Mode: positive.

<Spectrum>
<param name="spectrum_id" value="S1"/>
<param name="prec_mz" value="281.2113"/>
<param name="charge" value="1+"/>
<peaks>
  <Peak mz="81.0705" intensity="45" label="C6H9+"/>
  <Peak mz="83.0861" intensity="49" label="C6H11+"/>
  <Peak mz="93.0704" intensity="20" label="C7H9+"/>
  <Peak mz="95.0860" intensity="85" label="C7H11+"/>
  <Peak mz="97.1016" intensity="41" label="C7H13+"/>
  <Peak mz="107.0859" intensity="39" label="C8H11+"/>
  <Peak mz="109.1015" intensity="100" label="C8H13+"/>
  <Peak mz="111.0808" intensity="15" label="C7H11O+"/>
  <Peak mz="111.1172" intensity="23" label="C8H15+"/>
  <Peak mz="119.0858" intensity="19" label="C9H11+"/>
  <Peak mz="121.1014" intensity="36"/>
  <Peak mz="123.0807" intensity="21"/>
  <Peak mz="123.1170" intensity="51"/>
  <Peak mz="133.1013" intensity="21"/>
  <Peak mz="135.1170" intensity="30"/>
  <Peak mz="137.0962" intensity="17"/>
  <Peak mz="137.1326" intensity="21" label="C10H17+"/>
  <Peak mz="147.1168" intensity="19"/>
  <Peak mz="149.1325" intensity="29" label="C11H17+"/>
  <Peak mz="161.1326" intensity="16" label="C12H17+"/>
  <Peak mz="245.2260" intensity="15"/>
  <Peak mz="263.2001" intensity="15"/>
</peaks>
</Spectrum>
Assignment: The ion is C17H29O3+. (p = 0.99). Retention time: 10.5 min.

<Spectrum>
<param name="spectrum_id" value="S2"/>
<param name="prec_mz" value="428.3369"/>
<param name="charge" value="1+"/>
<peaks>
  <Peak mz="81.0705" intensity="35" label="C6H9+"/>
  <Peak mz="83.0861" intensity="26" label="C6H11+"/>
  <Peak mz="95.0860" intensity="74" label="C7H11+"/>
  <Peak mz="97.1016" intensity="20" label="C7H13+"/>
  <Peak mz="107.0859" intensity="36" label="C8H11+"/>
  <Peak mz="109.1015" intensity="100" label="C8H13+"/>
  <Peak mz="121.1014" intensity="41"/>
  <Peak mz="123.0807" intensity="26"/>
  <Peak mz="123.1170" intensity="57"/>
  <Peak mz="133.1013" intensity="20"/>
  <Peak mz="135.1169" intensity="31"/>
  <Peak mz="137.0962" intensity="19"/>
  <Peak mz="137.1326" intensity="24" label="C10H17+"/>
  <Peak mz="147.1169" intensity="18"/>
  <Peak mz="149.1325" intensity="35" label="C11H17+"/>
  <Peak mz="151.1481" intensity="24" label="C11H19+"/>
  <Peak mz="191.1794" intensity="17" label="C14H23+"/>
  <Peak mz="333.2786" intensity="27"/>
  <Peak mz="343.2632" intensity="25" label="C23H35O2+ (loss of CH11NO3)"/>
  <Peak mz="361.2738" intensity="72" label="C23H37O3+ (loss of CH9NO2)"/>
  <Peak mz="379.2850" intensity="18" label="C23H39O4+ (loss of CH7NO)"/>
  <Peak mz="393.2983" intensity="20"/>
</peaks>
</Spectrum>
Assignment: The ion is C24H46NO5+. (p = 0.99). Retention time: 10.6 min.

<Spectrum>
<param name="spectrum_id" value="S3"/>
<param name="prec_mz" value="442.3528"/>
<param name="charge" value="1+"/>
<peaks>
  <Peak mz="81.0705" intensity="34" label="C6H9+"/>
  <Peak mz="83.0861" intensity="23" label="C6H11+"/>
  <Peak mz="95.0860" intensity="66" label="C7H11+"/>
  <Peak mz="97.0653" intensity="28" label="C6H9O+"/>
  <Peak mz="107.0859" intensity="36" label="C8H11+"/>
  <Peak mz="109.0652" intensity="23" label="C7H9O+"/>
  <Peak mz="109.1015" intensity="91" label="C8H13+"/>
  <Peak mz="113.0600" intensity="27" label="C6H9O2+"/>
  <Peak mz="119.0858" intensity="21" label="C9H11+"/>
  <Peak mz="121.1014" intensity="51"/>
  <Peak mz="123.0807" intensity="58"/>
  <Peak mz="123.1170" intensity="57"/>
  <Peak mz="133.1013" intensity="20"/>
  <Peak mz="135.1169" intensity="30"/>
  <Peak mz="137.0962" intensity="46"/>
  <Peak mz="137.1326" intensity="22" label="C10H17+"/>
  <Peak mz="149.1326" intensity="27" label="C11H17+"/>
  <Peak mz="361.3104" intensity="46" label="C24H41O2+ (loss of CH7NO3)"/>
  <Peak mz="371.2950" intensity="30" label="C25H39O2+ (loss of H9NO3)"/>
  <Peak mz="379.3220" intensity="27" label="C24H43O3+ (loss of CH5NO2)"/>
  <Peak mz="389.3055" intensity="100" label="C25H41O3+ (loss of 2 H2O + NH3)"/>
  <Peak mz="407.3187" intensity="44"/>
</peaks>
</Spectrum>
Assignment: The ion is C25H48NO5+. (p = 0.97). Retention time: 10.4 min.

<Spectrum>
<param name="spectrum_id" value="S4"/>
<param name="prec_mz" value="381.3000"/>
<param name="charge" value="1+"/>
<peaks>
  <Peak mz="81.0705" intensity="39" label="C6H9+"/>
  <Peak mz="83.0861" intensity="23" label="C6H11+"/>
  <Peak mz="85.0290" intensity="14" label="C4H5O2+"/>
  <Peak mz="95.0861" intensity="100" label="C7H11+"/>
  <Peak mz="97.1017" intensity="13" label="C7H13+"/>
  <Peak mz="107.0859" intensity="25" label="C8H11+"/>
  <Peak mz="109.1015" intensity="80" label="C8H13+"/>
  <Peak mz="111.0444" intensity="28" label="C6H7O2+"/>
  <Peak mz="121.1014" intensity="30"/>
  <Peak mz="123.0807" intensity="18"/>
  <Peak mz="123.1171" intensity="43"/>
  <Peak mz="125.0963" intensity="11"/>
  <Peak mz="133.1013" intensity="13"/>
  <Peak mz="135.1169" intensity="24"/>
  <Peak mz="137.1326" intensity="53" label="C10H17+"/>
  <Peak mz="147.1168" intensity="11"/>
  <Peak mz="149.1326" intensity="19" label="C11H17+"/>
  <Peak mz="163.1481" intensity="13" label="C12H19+"/>
  <Peak mz="177.1638" intensity="13" label="C13H21+"/>
  <Peak mz="189.1638" intensity="15" label="C14H21+"/>
  <Peak mz="345.2788" intensity="35" label="C23H37O2+ (loss of 2 H2O)"/>
  <Peak mz="363.2891" intensity="23"/>
</peaks>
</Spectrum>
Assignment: The ion is C23H41O4+. (p = 0.97). Retention time: 10.6 min.

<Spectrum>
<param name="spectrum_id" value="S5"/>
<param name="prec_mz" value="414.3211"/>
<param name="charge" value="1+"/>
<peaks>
  <Peak mz="81.0705" intensity="39" label="C6H9+"/>
  <Peak mz="83.0861" intensity="24" label="C6H11+"/>
  <Peak mz="95.0860" intensity="86" label="C7H11+"/>
  <Peak mz="97.0653" intensity="25" label="C6H9O+"/>
  <Peak mz="107.0859" intensity="37" label="C8H11+"/>
  <Peak mz="109.1015" intensity="100" label="C8H13+"/>
  <Peak mz="113.0600" intensity="22" label="C6H9O2+"/>
  <Peak mz="121.1014" intensity="42"/>
  <Peak mz="123.0807" intensity="29"/>
  <Peak mz="123.1170" intensity="54"/>
  <Peak mz="133.1012" intensity="20"/>
  <Peak mz="135.1169" intensity="32"/>
  <Peak mz="137.0962" intensity="23"/>
  <Peak mz="137.1325" intensity="32" label="C10H17+"/>
  <Peak mz="149.1325" intensity="30" label="C11H17+"/>
  <Peak mz="151.1481" intensity="20" label="C11H19+"/>
  <Peak mz="161.1324" intensity="20" label="C12H17+"/>
  <Peak mz="179.1430" intensity="23" label="C12H19O+"/>
  <Peak mz="319.2626" intensity="25"/>
  <Peak mz="329.2473" intensity="20"/>
  <Peak mz="347.2580" intensity="59"/>
  <Peak mz="361.2732" intensity="26"/>
</peaks>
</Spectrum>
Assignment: Ion C23H44NO5+, likely [M+NH4]+ of C23H40O5; structure open. (p = 0.99). Retention time: 10.5 min.

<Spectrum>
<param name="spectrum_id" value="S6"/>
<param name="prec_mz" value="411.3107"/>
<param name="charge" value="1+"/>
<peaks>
  <Peak mz="81.0705" intensity="40" label="C6H9+"/>
  <Peak mz="83.0862" intensity="29" label="C6H11+"/>
  <Peak mz="93.0704" intensity="20" label="C7H9+"/>
  <Peak mz="95.0861" intensity="83" label="C7H11+"/>
  <Peak mz="97.0653" intensity="21" label="C6H9O+"/>
  <Peak mz="97.1017" intensity="21" label="C7H13+"/>
  <Peak mz="107.0859" intensity="43" label="C8H11+"/>
  <Peak mz="109.1016" intensity="100" label="C8H13+"/>
  <Peak mz="119.0858" intensity="23" label="C9H11+"/>
  <Peak mz="121.1014" intensity="55"/>
  <Peak mz="123.0807" intensity="51"/>
  <Peak mz="123.1171" intensity="58"/>
  <Peak mz="133.1013" intensity="21"/>
  <Peak mz="135.1170" intensity="35"/>
  <Peak mz="137.0962" intensity="33"/>
  <Peak mz="137.1326" intensity="26" label="C10H17+"/>
  <Peak mz="149.1326" intensity="29" label="C11H17+"/>
  <Peak mz="151.1482" intensity="20" label="C11H19+"/>
  <Peak mz="163.1481" intensity="21" label="C12H19+"/>
  <Peak mz="347.2946" intensity="25" label="C23H39O2+ (loss of CH2O2 + H2O)"/>
  <Peak mz="357.2787" intensity="23"/>
  <Peak mz="375.2890" intensity="46"/>
</peaks>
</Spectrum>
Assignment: Ion C24H43O5+, likely [M+H]+ of C24H42O5; structure open. (p = 0.85). Retention time: 10.5 min.

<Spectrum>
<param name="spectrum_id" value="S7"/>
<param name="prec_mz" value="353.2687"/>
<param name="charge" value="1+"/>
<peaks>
  <Peak mz="81.0705" intensity="47" label="C6H9+"/>
  <Peak mz="83.0861" intensity="34" label="C6H11+"/>
  <Peak mz="93.0704" intensity="21" label="C7H9+"/>
  <Peak mz="95.0860" intensity="84" label="C7H11+"/>
  <Peak mz="97.1017" intensity="28" label="C7H13+"/>
  <Peak mz="107.0859" intensity="43" label="C8H11+"/>
  <Peak mz="109.1015" intensity="100" label="C8H13+"/>
  <Peak mz="111.0444" intensity="52"/>
  <Peak mz="111.1171" intensity="22" label="C8H15+"/>
  <Peak mz="113.0600" intensity="26"/>
  <Peak mz="119.0858" intensity="28" label="C9H11+"/>
  <Peak mz="121.1014" intensity="54"/>
  <Peak mz="123.0807" intensity="37"/>
  <Peak mz="123.1170" intensity="68"/>
  <Peak mz="125.0963" intensity="22"/>
  <Peak mz="133.1013" intensity="22"/>
  <Peak mz="135.1169" intensity="35"/>
  <Peak mz="137.0962" intensity="24"/>
  <Peak mz="149.1326" intensity="34" label="C11H17+"/>
  <Peak mz="307.2630" intensity="54"/>
  <Peak mz="317.2475" intensity="48" label="C21H33O2+ (loss of 2 H2O)"/>
  <Peak mz="335.2581" intensity="52" label="C21H35O3+ (loss of H2O)"/>
</peaks>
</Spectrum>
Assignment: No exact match. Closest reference: bempedoic acid, CC(C)(CCCCCC(O)CCCCCC(C)(C)C(=O)O)C(=O)O ([M+H-2H2O]+ 309.2424), shifted by +44.0262 (+C2H4O). Ion formula C21H37O4+. The formula is firmer than the structure. Retention time: 10.5 min.

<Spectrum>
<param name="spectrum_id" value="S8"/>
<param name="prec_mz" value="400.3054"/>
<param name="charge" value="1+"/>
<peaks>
  <Peak mz="81.0705" intensity="41" label="C6H9+"/>
  <Peak mz="83.0861" intensity="24" label="C6H11+"/>
  <Peak mz="95.0860" intensity="88" label="C7H11+"/>
  <Peak mz="107.0859" intensity="35" label="C8H11+"/>
  <Peak mz="109.0652" intensity="49" label="C7H9O+"/>
  <Peak mz="109.1015" intensity="100" label="C8H13+"/>
  <Peak mz="113.0600" intensity="28" label="C6H9O2+"/>
  <Peak mz="121.1014" intensity="38"/>
  <Peak mz="123.0807" intensity="21"/>
  <Peak mz="123.1170" intensity="73"/>
  <Peak mz="135.1169" intensity="34"/>
  <Peak mz="137.1325" intensity="30" label="C10H17+"/>
  <Peak mz="149.1325" intensity="26" label="C11H17+"/>
  <Peak mz="151.1481" intensity="20" label="C11H19+"/>
  <Peak mz="177.1638" intensity="20" label="C13H21+"/>
  <Peak mz="305.2475" intensity="39" label="C20H33O2+ (loss of C2H9NO3)"/>
  <Peak mz="315.2317" intensity="19"/>
  <Peak mz="323.2579" intensity="24"/>
  <Peak mz="333.2424" intensity="57"/>
  <Peak mz="347.2944" intensity="28"/>
  <Peak mz="351.2530" intensity="23"/>
  <Peak mz="365.3055" intensity="42"/>
</peaks>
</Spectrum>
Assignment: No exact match. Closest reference: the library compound, CCCCCCCCCCCCCCC(=O)NC(CCC(=O)O)C(=O)O ([M+H]+ 372.2744), shifted by +28.0313 (+C2H4). Likely C22H41NO5, observed as [M+H]+. The scaffold is a hypothesis. Retention time: 10.5 min.

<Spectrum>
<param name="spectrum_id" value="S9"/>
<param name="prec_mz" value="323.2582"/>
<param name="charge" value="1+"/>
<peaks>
  <Peak mz="81.0705" intensity="44" label="C6H9+"/>
  <Peak mz="83.0861" intensity="28" label="C6H11+"/>
  <Peak mz="93.0704" intensity="20" label="C7H9+"/>
  <Peak mz="95.0860" intensity="80" label="C7H11+"/>
  <Peak mz="97.1016" intensity="21" label="C7H13+"/>
  <Peak mz="107.0859" intensity="45" label="C8H11+"/>
  <Peak mz="109.1015" intensity="100" label="C8H13+"/>
  <Peak mz="111.0807" intensity="19" label="C7H11O+"/>
  <Peak mz="119.0858" intensity="21" label="C9H11+"/>
  <Peak mz="121.1014" intensity="50"/>
  <Peak mz="123.0807" intensity="32"/>
  <Peak mz="123.1170" intensity="50"/>
  <Peak mz="125.0963" intensity="20"/>
  <Peak mz="133.1013" intensity="20"/>
  <Peak mz="135.1169" intensity="44"/>
  <Peak mz="137.0962" intensity="22"/>
  <Peak mz="137.1325" intensity="24" label="C10H17+"/>
  <Peak mz="149.1325" intensity="36" label="C11H17+"/>
  <Peak mz="163.1481" intensity="19" label="C12H19+"/>
  <Peak mz="177.1638" intensity="21" label="C13H21+"/>
  <Peak mz="305.2471" intensity="31"/>
  <Peak mz="323.2579" intensity="94" label="C20H35O3+ precursor"/>
</peaks>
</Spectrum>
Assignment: The ion is C20H35O3+. (p = 1.00). Retention time: 10.5 min.

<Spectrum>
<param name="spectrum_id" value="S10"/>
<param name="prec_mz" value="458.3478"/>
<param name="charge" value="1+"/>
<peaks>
  <Peak mz="81.0705" intensity="42" label="C6H9+"/>
  <Peak mz="83.0861" intensity="35" label="C6H11+"/>
  <Peak mz="95.0860" intensity="78" label="C7H11+"/>
  <Peak mz="97.0653" intensity="31" label="C6H9O+"/>
  <Peak mz="97.1017" intensity="23" label="C7H13+"/>
  <Peak mz="107.0859" intensity="40" label="C8H11+"/>
  <Peak mz="109.0652" intensity="23" label="C7H9O+"/>
  <Peak mz="109.1015" intensity="100" label="C8H13+"/>
  <Peak mz="111.0808" intensity="26" label="C7H11O+"/>
  <Peak mz="113.0600" intensity="28" label="C6H9O2+"/>
  <Peak mz="119.0858" intensity="21" label="C9H11+"/>
  <Peak mz="121.1014" intensity="48"/>
  <Peak mz="123.0807" intensity="39"/>
  <Peak mz="123.1170" intensity="69"/>
  <Peak mz="133.1013" intensity="22"/>
  <Peak mz="135.1169" intensity="33"/>
  <Peak mz="137.0962" intensity="23"/>
  <Peak mz="137.1326" intensity="26" label="C10H17+"/>
  <Peak mz="149.1326" intensity="30" label="C11H17+"/>
  <Peak mz="345.2788" intensity="34" label="C23H37O2+"/>
  <Peak mz="363.2894" intensity="27" label="C23H39O3+ (loss of C2H9NO3)"/>
  <Peak mz="377.3038" intensity="21"/>
</peaks>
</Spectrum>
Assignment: Ion C25H48NO6+, likely [M+NH4]+ of C25H44O6; structure open. (p = 0.97). Retention time: 10.5 min.

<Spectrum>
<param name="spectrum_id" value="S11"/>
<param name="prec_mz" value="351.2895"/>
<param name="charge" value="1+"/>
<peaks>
  <Peak mz="81.0705" intensity="36" label="C6H9+"/>
  <Peak mz="83.0861" intensity="25" label="C6H11+"/>
  <Peak mz="85.0654" intensity="17" label="C5H9O+"/>
  <Peak mz="93.0704" intensity="16" label="C7H9+"/>
  <Peak mz="95.0860" intensity="73" label="C7H11+"/>
  <Peak mz="97.1016" intensity="19" label="C7H13+"/>
  <Peak mz="107.0859" intensity="40" label="C8H11+"/>
  <Peak mz="109.1015" intensity="100" label="C8H13+"/>
  <Peak mz="119.0858" intensity="18" label="C9H11+"/>
  <Peak mz="121.1014" intensity="51"/>
  <Peak mz="123.0807" intensity="40"/>
  <Peak mz="123.1170" intensity="56"/>
  <Peak mz="135.1169" intensity="34"/>
  <Peak mz="137.0962" intensity="18"/>
  <Peak mz="137.1325" intensity="25" label="C10H17+"/>
  <Peak mz="139.0754" intensity="27"/>
  <Peak mz="147.1169" intensity="16"/>
  <Peak mz="149.1326" intensity="35" label="C11H17+"/>
  <Peak mz="151.1481" intensity="19" label="C11H19+"/>
  <Peak mz="163.1481" intensity="19" label="C12H19+"/>
  <Peak mz="191.1794" intensity="17" label="C14H23+"/>
  <Peak mz="351.2891" intensity="21" label="C22H39O3+ precursor"/>
</peaks>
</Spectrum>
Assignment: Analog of FA 18:2;O; mass difference +54.0470, +C4H6. So [M+H]+ of C22H38O3. The formula is firmer than the structure. Retention time: 10.5 min.

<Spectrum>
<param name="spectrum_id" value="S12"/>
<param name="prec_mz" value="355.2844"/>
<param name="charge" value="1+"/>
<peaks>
  <Peak mz="81.0705" intensity="24" label="C6H9+"/>
  <Peak mz="83.0861" intensity="16" label="C6H11+"/>
  <Peak mz="95.0860" intensity="45" label="C7H11+"/>
  <Peak mz="97.1016" intensity="17" label="C7H13+"/>
  <Peak mz="107.0859" intensity="22" label="C8H11+"/>
  <Peak mz="109.1015" intensity="100" label="C8H13+"/>
  <Peak mz="111.0808" intensity="44" label="C7H11O+"/>
  <Peak mz="111.1171" intensity="11" label="C8H15+"/>
  <Peak mz="121.1014" intensity="33"/>
  <Peak mz="123.0807" intensity="13"/>
  <Peak mz="123.1170" intensity="31"/>
  <Peak mz="135.1169" intensity="21"/>
  <Peak mz="137.0961" intensity="39"/>
  <Peak mz="141.0910" intensity="12" label="C8H13O2+"/>
  <Peak mz="149.1325" intensity="19" label="C11H17+"/>
  <Peak mz="151.1118" intensity="11" label="C10H15O+"/>
  <Peak mz="163.1481" intensity="23" label="C12H19+"/>
  <Peak mz="179.1431" intensity="11" label="C12H19O+"/>
  <Peak mz="193.1588" intensity="30" label="C13H21O+"/>
  <Peak mz="219.1743" intensity="11"/>
  <Peak mz="301.2524" intensity="16"/>
  <Peak mz="319.2631" intensity="64"/>
</peaks>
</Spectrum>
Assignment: The ion is C21H39O4+. (p = 1.00). Retention time: 10.5 min.

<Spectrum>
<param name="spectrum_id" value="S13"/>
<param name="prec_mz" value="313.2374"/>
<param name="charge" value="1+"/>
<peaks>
  <Peak mz="81.0705" intensity="47" label="C6H9+"/>
  <Peak mz="83.0861" intensity="53" label="C6H11+"/>
  <Peak mz="91.0547" intensity="22" label="C7H7+"/>
  <Peak mz="93.0704" intensity="16" label="C7H9+"/>
  <Peak mz="95.0860" intensity="100" label="C7H11+"/>
  <Peak mz="97.1016" intensity="53" label="C7H13+"/>
  <Peak mz="107.0859" intensity="33" label="C8H11+"/>
  <Peak mz="109.1015" intensity="96" label="C8H13+"/>
  <Peak mz="111.0808" intensity="14" label="C7H11O+"/>
  <Peak mz="111.1171" intensity="41" label="C8H15+"/>
  <Peak mz="113.0964" intensity="11" label="C7H13O+"/>
  <Peak mz="121.1014" intensity="29"/>
  <Peak mz="123.1170" intensity="42"/>
  <Peak mz="125.1326" intensity="11" label="C9H17+"/>
  <Peak mz="135.1169" intensity="29"/>
  <Peak mz="137.1325" intensity="73" label="C10H17+"/>
  <Peak mz="149.1325" intensity="42" label="C11H17+"/>
  <Peak mz="151.1118" intensity="13" label="C10H15O+"/>
  <Peak mz="151.1481" intensity="17" label="C11H19+"/>
  <Peak mz="153.1274" intensity="11" label="C10H17O+"/>
  <Peak mz="163.1481" intensity="23" label="C12H19+"/>
  <Peak mz="263.2004" intensity="45" label="C17H27O2+ (loss of CH6O2)"/>
</peaks>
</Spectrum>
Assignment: The ion is C18H33O4+. (p = 0.99). Retention time: 10.5 min.

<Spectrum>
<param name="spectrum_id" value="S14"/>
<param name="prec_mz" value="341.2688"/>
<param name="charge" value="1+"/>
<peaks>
  <Peak mz="81.0705" intensity="41" label="C6H9+"/>
  <Peak mz="83.0861" intensity="18" label="C6H11+"/>
  <Peak mz="93.0704" intensity="16" label="C7H9+"/>
  <Peak mz="95.0860" intensity="66" label="C7H11+"/>
  <Peak mz="97.0653" intensity="18" label="C6H9O+"/>
  <Peak mz="97.1016" intensity="18" label="C7H13+"/>
  <Peak mz="107.0859" intensity="31" label="C8H11+"/>
  <Peak mz="109.1015" intensity="74" label="C8H13+"/>
  <Peak mz="111.0808" intensity="21" label="C7H11O+"/>
  <Peak mz="121.1014" intensity="31"/>
  <Peak mz="123.0807" intensity="16"/>
  <Peak mz="123.1170" intensity="35"/>
  <Peak mz="135.1169" intensity="29"/>
  <Peak mz="137.0962" intensity="21"/>
  <Peak mz="149.1325" intensity="28" label="C11H17+"/>
  <Peak mz="151.1118" intensity="13" label="C10H15O+"/>
  <Peak mz="163.1481" intensity="17" label="C12H19+"/>
  <Peak mz="165.1275" intensity="15" label="C11H17O+"/>
  <Peak mz="179.1431" intensity="18" label="C12H19O+"/>
  <Peak mz="277.2523" intensity="15"/>
  <Peak mz="287.2368" intensity="18" label="C20H31O+ (loss of 3 H2O)"/>
  <Peak mz="305.2474" intensity="100" label="C20H33O2+ (loss of 2 H2O)"/>
</peaks>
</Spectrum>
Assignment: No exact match. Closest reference: FA 18:2;O3 ([M+H-H2O]+ 311.2217), shifted by +30.0470 (+C2H6). Ion formula C20H37O4+. The link is tentative. Retention time: 10.4 min.

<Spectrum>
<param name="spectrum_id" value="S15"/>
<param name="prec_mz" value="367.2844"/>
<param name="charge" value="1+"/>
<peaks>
  <Peak mz="81.0705" intensity="24" label="C6H9+"/>
  <Peak mz="83.0861" intensity="47" label="C6H11+"/>
  <Peak mz="95.0860" intensity="38" label="C7H11+"/>
  <Peak mz="97.1016" intensity="30" label="C7H13+"/>
  <Peak mz="107.0859" intensity="25" label="C8H11+"/>
  <Peak mz="109.1015" intensity="63" label="C8H13+"/>
  <Peak mz="111.0444" intensity="100" label="C6H7O2+"/>
  <Peak mz="111.1171" intensity="23" label="C8H15+"/>
  <Peak mz="113.0600" intensity="19" label="C6H9O2+"/>
  <Peak mz="121.1014" intensity="38"/>
  <Peak mz="123.1170" intensity="72"/>
  <Peak mz="125.0962" intensity="19"/>
  <Peak mz="135.1169" intensity="22"/>
  <Peak mz="137.0961" intensity="24"/>
  <Peak mz="151.1118" intensity="28" label="C10H15O+"/>
  <Peak mz="153.0910" intensity="19" label="C9H13O2+"/>
  <Peak mz="167.1066" intensity="20" label="C10H15O2+"/>
  <Peak mz="209.1535" intensity="20" label="C13H21O2+"/>
  <Peak mz="303.2681" intensity="28"/>
  <Peak mz="321.2787" intensity="41" label="C21H37O2+ (loss of CH2O2)"/>
  <Peak mz="331.2630" intensity="47"/>
  <Peak mz="349.2736" intensity="34"/>
</peaks>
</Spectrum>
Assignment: The ion is C22H39O4+. (p = 0.99). Retention time: 10.5 min.

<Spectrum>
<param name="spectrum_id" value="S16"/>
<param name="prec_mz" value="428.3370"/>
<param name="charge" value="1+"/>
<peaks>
  <Peak mz="81.0705" intensity="37" label="C6H9+"/>
  <Peak mz="83.0861" intensity="30" label="C6H11+"/>
  <Peak mz="95.0860" intensity="73" label="C7H11+"/>
  <Peak mz="97.1017" intensity="24" label="C7H13+"/>
  <Peak mz="107.0859" intensity="42" label="C8H11+"/>
  <Peak mz="109.1015" intensity="100" label="C8H13+"/>
  <Peak mz="119.0858" intensity="23" label="C9H11+"/>
  <Peak mz="121.1014" intensity="45"/>
  <Peak mz="123.0807" intensity="59"/>
  <Peak mz="123.1170" intensity="80"/>
  <Peak mz="133.1013" intensity="21"/>
  <Peak mz="135.1169" intensity="37"/>
  <Peak mz="137.0962" intensity="28"/>
  <Peak mz="137.1325" intensity="25" label="C10H17+"/>
  <Peak mz="149.1325" intensity="32" label="C11H17+"/>
  <Peak mz="163.1481" intensity="21" label="C12H19+"/>
  <Peak mz="323.2942" intensity="21"/>
  <Peak mz="347.2945" intensity="61" label="C23H39O2+ (loss of CH7NO3)"/>
  <Peak mz="357.2787" intensity="30"/>
  <Peak mz="365.3052" intensity="50" label="C23H41O3+ (loss of CH5NO2)"/>
  <Peak mz="375.2896" intensity="91" label="C24H39O3+ (loss of 2 H2O + NH3)"/>
  <Peak mz="393.2999" intensity="35" label="C24H41O4+ (loss of H2O + NH3)"/>
</peaks>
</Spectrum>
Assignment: The ion is C24H46NO5+. (p = 0.99). Retention time: 10.4 min.

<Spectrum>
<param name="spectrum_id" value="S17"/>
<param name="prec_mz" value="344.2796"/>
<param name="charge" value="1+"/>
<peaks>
  <Peak mz="81.0704" intensity="9" label="C6H9+"/>
  <Peak mz="95.0860" intensity="14" label="C7H11+"/>
  <Peak mz="107.0858" intensity="10" label="C8H11+"/>
  <Peak mz="109.1015" intensity="22" label="C8H13+"/>
  <Peak mz="111.0807" intensity="18" label="C7H11O+"/>
  <Peak mz="121.1013" intensity="12"/>
  <Peak mz="123.1169" intensity="8"/>
  <Peak mz="135.1168" intensity="9"/>
  <Peak mz="137.0961" intensity="11"/>
  <Peak mz="147.1168" intensity="5"/>
  <Peak mz="149.1324" intensity="13" label="C11H17+"/>
  <Peak mz="151.1117" intensity="14" label="C10H15O+"/>
  <Peak mz="161.1324" intensity="5" label="C12H17+"/>
  <Peak mz="163.1480" intensity="7" label="C12H19+"/>
  <Peak mz="165.1273" intensity="7" label="C11H17O+"/>
  <Peak mz="241.1949" intensity="7" label="C18H25+"/>
  <Peak mz="259.2055" intensity="16" label="C18H27O+ (loss of CH11NO3)"/>
  <Peak mz="267.2316" intensity="7" label="C17H31O2+ (loss of C2H7NO2)"/>
  <Peak mz="277.2160" intensity="100" label="C18H29O2+ (loss of CH9NO2)"/>
  <Peak mz="295.2265" intensity="77"/>
  <Peak mz="309.2419" intensity="9"/>
  <Peak mz="313.2371" intensity="26"/>
</peaks>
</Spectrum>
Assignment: Ion C19H38NO4+, likely [M+NH4]+ of C19H34O4; structure open. (p = 0.95). Retention time: 10.6 min.

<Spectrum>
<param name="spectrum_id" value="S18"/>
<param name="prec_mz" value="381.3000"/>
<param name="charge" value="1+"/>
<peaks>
  <Peak mz="81.0705" intensity="42" label="C6H9+"/>
  <Peak mz="83.0862" intensity="25" label="C6H11+"/>
  <Peak mz="93.0704" intensity="18" label="C7H9+"/>
  <Peak mz="95.0861" intensity="86" label="C7H11+"/>
  <Peak mz="97.1017" intensity="19" label="C7H13+"/>
  <Peak mz="107.0859" intensity="41" label="C8H11+"/>
  <Peak mz="109.1016" intensity="100" label="C8H13+"/>
  <Peak mz="111.0808" intensity="18" label="C7H11O+"/>
  <Peak mz="119.0858" intensity="20" label="C9H11+"/>
  <Peak mz="121.1014" intensity="46"/>
  <Peak mz="123.0807" intensity="34"/>
  <Peak mz="123.1171" intensity="47"/>
  <Peak mz="125.0963" intensity="16"/>
  <Peak mz="133.1013" intensity="21"/>
  <Peak mz="135.1170" intensity="35"/>
  <Peak mz="137.0962" intensity="26"/>
  <Peak mz="137.1326" intensity="30" label="C10H17+"/>
  <Peak mz="147.1169" intensity="18"/>
  <Peak mz="149.1326" intensity="30" label="C11H17+"/>
  <Peak mz="163.1482" intensity="17" label="C12H19+"/>
  <Peak mz="345.2782" intensity="26"/>
  <Peak mz="363.2882" intensity="18"/>
</peaks>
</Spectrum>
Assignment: The ion is C23H41O4+. (p = 1.00). Retention time: 10.4 min.

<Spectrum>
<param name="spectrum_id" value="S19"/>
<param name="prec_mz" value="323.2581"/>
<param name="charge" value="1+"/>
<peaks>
  <Peak mz="81.0705" intensity="38" label="C6H9+"/>
  <Peak mz="83.0861" intensity="24" label="C6H11+"/>
  <Peak mz="93.0704" intensity="19" label="C7H9+"/>
  <Peak mz="95.0860" intensity="84" label="C7H11+"/>
  <Peak mz="97.1017" intensity="19" label="C7H13+"/>
  <Peak mz="107.0859" intensity="43" label="C8H11+"/>
  <Peak mz="109.1015" intensity="100" label="C8H13+"/>
  <Peak mz="119.0858" intensity="21" label="C9H11+"/>
  <Peak mz="121.1014" intensity="48"/>
  <Peak mz="123.0807" intensity="27"/>
  <Peak mz="123.1170" intensity="48"/>
  <Peak mz="125.0963" intensity="19"/>
  <Peak mz="133.1013" intensity="17"/>
  <Peak mz="135.1169" intensity="45"/>
  <Peak mz="137.0962" intensity="23"/>
  <Peak mz="137.1325" intensity="32" label="C10H17+"/>
  <Peak mz="149.1326" intensity="33" label="C11H17+"/>
  <Peak mz="163.1481" intensity="19" label="C12H19+"/>
  <Peak mz="175.1483" intensity="16" label="C13H19+"/>
  <Peak mz="177.1638" intensity="19" label="C13H21+"/>
  <Peak mz="305.2472" intensity="35"/>
  <Peak mz="323.2577" intensity="36" label="C20H35O3+ precursor"/>
</peaks>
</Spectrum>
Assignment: The ion is C20H35O3+. (p = 1.00). Retention time: 10.6 min.

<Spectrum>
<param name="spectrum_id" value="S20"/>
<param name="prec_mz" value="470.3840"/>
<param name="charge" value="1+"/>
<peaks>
  <Peak mz="81.0705" intensity="24" label="C6H9+"/>
  <Peak mz="83.0861" intensity="22" label="C6H11+"/>
  <Peak mz="95.0860" intensity="59" label="C7H11+"/>
  <Peak mz="97.1016" intensity="18" label="C7H13+"/>
  <Peak mz="107.0859" intensity="28" label="C8H11+"/>
  <Peak mz="109.1015" intensity="86" label="C8H13+"/>
  <Peak mz="111.1171" intensity="16" label="C8H15+"/>
  <Peak mz="121.1014" intensity="34"/>
  <Peak mz="123.0807" intensity="29"/>
  <Peak mz="123.1170" intensity="50"/>
  <Peak mz="135.1169" intensity="27"/>
  <Peak mz="137.0961" intensity="20"/>
  <Peak mz="137.1325" intensity="26" label="C10H17+"/>
  <Peak mz="149.1325" intensity="27" label="C11H17+"/>
  <Peak mz="151.1481" intensity="22" label="C11H19+"/>
  <Peak mz="163.1481" intensity="18" label="C12H19+"/>
  <Peak mz="371.3312" intensity="19" label="C26H43O+ (loss of CH9NO4)"/>
  <Peak mz="389.3416" intensity="100" label="C26H45O2+ (loss of CH7NO3)"/>
  <Peak mz="399.3269" intensity="25" label="C27H43O2+ (loss of H9NO3)"/>
  <Peak mz="407.3539" intensity="21" label="C26H47O3+ (loss of CH5NO2)"/>
  <Peak mz="417.3378" intensity="60" label="C27H45O3+ (loss of 2 H2O + NH3)"/>
  <Peak mz="435.3532" intensity="19"/>
</peaks>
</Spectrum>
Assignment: The ion is C27H52NO5+. (p = 0.99). Retention time: 10.6 min.

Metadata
Source given for the study: environmental samples
MS platform: Q Exactive
Material: seawater dissolved organic matter
Extract: solid-phase extraction, PPL cartridge
Setting: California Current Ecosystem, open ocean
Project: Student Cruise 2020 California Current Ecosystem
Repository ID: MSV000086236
